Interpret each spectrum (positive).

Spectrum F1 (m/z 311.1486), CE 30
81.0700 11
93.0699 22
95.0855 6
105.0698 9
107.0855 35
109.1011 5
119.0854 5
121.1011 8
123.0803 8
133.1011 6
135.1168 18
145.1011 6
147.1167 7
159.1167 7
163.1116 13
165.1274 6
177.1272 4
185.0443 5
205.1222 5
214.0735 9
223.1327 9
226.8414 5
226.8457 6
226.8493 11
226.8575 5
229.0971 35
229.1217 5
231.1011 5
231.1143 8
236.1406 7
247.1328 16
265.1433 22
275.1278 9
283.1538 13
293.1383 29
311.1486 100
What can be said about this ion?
Composition C16H23O6+; not identified further.

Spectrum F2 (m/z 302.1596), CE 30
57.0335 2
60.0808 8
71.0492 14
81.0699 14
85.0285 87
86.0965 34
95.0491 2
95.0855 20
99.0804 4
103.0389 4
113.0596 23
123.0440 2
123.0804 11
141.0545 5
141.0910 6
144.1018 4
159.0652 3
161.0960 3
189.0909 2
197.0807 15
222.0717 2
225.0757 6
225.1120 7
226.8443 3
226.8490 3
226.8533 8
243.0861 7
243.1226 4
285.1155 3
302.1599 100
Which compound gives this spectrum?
Fragments are those of a acylcarnitine. Mass fits CAR 7:2;O2, C14H23NO6, as [M+H]+. The places of the oxygens and of any double bond are not determined.

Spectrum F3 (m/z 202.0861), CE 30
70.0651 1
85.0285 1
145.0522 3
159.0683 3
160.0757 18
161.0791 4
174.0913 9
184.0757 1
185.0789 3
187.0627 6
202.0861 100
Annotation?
Composition C12H12NO2+; not identified further.

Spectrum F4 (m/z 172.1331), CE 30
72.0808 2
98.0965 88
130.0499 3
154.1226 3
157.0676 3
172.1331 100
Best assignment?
Ion C9H18NO2+, likely [M+H]+ of C9H17NO2; structure open.
Possible structures for C9H17NO2 [M+H]+ (probability): 2-methyl-3-piperidin-1-ylpropanoic acid, CC(CN1CCCCC1)C(=O)O: 16% | 2-methyl-3-pyrrolidin-1-ylbutanoic acid, CC(C(=O)O)C(C)N1CCCC1: 4% | something else: 80%

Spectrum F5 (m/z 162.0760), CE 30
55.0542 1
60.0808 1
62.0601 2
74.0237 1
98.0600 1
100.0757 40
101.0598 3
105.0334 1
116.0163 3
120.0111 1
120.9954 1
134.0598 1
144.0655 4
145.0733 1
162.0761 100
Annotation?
Ion C6H12NO4+, likely [M+H]+ of C6H11NO4; structure open.
Possible structures for C6H11NO4 [M+H]+ (probability): 5-(carboxyamino)pentanoic acid, O=C(O)CCCCNC(=O)O: 13% | something else: 87%

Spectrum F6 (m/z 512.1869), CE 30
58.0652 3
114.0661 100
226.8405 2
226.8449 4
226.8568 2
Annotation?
Not annotated.

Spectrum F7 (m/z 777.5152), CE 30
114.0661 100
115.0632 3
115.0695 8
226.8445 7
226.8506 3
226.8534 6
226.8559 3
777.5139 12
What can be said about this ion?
No confident match or formula.

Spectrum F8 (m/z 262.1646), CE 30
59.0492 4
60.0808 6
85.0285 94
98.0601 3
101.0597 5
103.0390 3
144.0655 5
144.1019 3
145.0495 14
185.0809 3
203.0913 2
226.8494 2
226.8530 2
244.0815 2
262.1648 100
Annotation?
Lipid: CAR 5:0;O (C12H23NO5, [M+H]+). The places of the oxygens and of any double bond are not determined.

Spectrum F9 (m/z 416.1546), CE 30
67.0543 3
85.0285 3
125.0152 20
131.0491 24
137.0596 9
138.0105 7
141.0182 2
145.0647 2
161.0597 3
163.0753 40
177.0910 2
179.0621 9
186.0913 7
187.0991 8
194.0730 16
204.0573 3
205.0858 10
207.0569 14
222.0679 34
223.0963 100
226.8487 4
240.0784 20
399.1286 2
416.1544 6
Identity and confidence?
Not annotated.

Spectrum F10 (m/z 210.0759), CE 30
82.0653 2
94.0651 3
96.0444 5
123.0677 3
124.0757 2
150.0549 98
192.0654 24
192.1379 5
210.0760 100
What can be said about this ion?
Ion C10H12NO4+, likely [M+H]+ of C10H11NO4; structure open.

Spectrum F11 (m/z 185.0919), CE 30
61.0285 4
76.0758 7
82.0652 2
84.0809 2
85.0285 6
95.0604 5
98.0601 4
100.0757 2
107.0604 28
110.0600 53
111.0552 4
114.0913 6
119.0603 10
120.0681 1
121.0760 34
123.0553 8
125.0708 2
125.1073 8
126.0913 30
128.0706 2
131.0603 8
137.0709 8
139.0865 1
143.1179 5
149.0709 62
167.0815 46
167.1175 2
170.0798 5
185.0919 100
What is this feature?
Ion C8H13N2O3+, likely [M+H]+ of C8H12N2O3; structure open.
Possible structures for C8H12N2O3 [M+H]+ (probability): 4-pyrazin-2-ylbutane-1,2,3-triol, OCC(O)C(O)Cc1cnccn1: 17% | 3-[3-(hydroxymethyl)pyrazin-2-yl]propane-1,2-diol, OCc1nccnc1CC(O)CO: 17% | something else: 66%

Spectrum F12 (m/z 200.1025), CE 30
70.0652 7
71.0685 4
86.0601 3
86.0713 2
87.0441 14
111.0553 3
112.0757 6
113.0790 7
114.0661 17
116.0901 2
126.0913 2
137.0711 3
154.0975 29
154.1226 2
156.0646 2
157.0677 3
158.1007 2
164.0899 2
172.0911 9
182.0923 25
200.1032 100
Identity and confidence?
Ion C8H14N3O3+, likely [M+H]+ of C8H13N3O3; structure open. Likely class: Carboxylic acids and derivatives.
Possible structures for C8H13N3O3 [M+H]+ (probability): 4-(2-imino-3-methyl-5-oxoimidazolidin-1-yl)butanoic acid, CN1CC(=O)N(CCCC(=O)O)C1=N: 19% | CN1CC(=O)NC1=NCCCC(=O)O (in silico): 3% | something else: 78%

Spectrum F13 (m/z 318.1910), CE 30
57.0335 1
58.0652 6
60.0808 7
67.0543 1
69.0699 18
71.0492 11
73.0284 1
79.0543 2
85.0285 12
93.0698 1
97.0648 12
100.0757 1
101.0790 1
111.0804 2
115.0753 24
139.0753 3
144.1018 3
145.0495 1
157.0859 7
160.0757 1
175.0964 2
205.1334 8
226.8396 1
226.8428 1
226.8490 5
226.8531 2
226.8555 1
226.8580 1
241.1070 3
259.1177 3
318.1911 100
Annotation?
Level 3: CAR 8:1;O2 | C15H27NO6 | [M+H]+.

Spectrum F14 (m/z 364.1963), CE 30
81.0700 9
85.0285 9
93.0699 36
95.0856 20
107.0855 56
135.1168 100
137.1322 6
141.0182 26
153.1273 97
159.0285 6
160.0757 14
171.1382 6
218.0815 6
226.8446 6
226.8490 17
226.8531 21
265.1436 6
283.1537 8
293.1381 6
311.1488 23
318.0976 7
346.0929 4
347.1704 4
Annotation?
Ion C16H30NO8+, likely [M+NH4]+ of C16H26O8; structure open. Likely class: Organooxygen compounds.

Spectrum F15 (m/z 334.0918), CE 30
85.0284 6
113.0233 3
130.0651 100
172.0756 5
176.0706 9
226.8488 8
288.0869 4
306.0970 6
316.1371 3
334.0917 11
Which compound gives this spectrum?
Composition C16H16NO7+; not identified further.
Possible structures for C16H17NO8 [M+H-H2O]+ (probability): Indolylacetylglucuronide, O=C(Cc1c[nH]c2ccccc12)OC1OC(C(=O)O)C(O)C(O)C1O: 7% | O=C(O)Cc1cn(C2OC(C(=O)O)C(O)C(O)C2O)c2ccccc12 (in silico): 4% | something else: 89%

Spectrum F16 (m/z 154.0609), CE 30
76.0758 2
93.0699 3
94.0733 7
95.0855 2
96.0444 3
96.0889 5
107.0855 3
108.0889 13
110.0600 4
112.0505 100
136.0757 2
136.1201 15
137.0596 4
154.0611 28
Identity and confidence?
Composition C6H8N3O2+; not identified further. This ion alone may not settle the call.

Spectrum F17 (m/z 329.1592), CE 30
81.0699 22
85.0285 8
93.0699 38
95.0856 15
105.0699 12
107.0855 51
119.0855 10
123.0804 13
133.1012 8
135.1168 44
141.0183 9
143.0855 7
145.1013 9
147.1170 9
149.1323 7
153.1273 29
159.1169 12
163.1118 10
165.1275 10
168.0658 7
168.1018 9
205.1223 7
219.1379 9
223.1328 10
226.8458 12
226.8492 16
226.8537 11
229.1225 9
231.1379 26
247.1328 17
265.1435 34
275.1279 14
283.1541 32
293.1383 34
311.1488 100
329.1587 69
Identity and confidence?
Composition C16H25O7+; not identified further.

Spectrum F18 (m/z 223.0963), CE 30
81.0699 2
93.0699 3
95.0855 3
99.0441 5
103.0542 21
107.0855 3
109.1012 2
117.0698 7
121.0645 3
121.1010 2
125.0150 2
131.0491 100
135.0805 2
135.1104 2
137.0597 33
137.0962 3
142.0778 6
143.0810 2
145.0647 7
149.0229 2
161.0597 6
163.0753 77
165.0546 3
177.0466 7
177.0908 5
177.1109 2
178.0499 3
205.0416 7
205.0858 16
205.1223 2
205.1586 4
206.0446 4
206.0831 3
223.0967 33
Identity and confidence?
Composition C12H15O4+; not identified further. Likely class: Phenols. May be an in-source fragment.
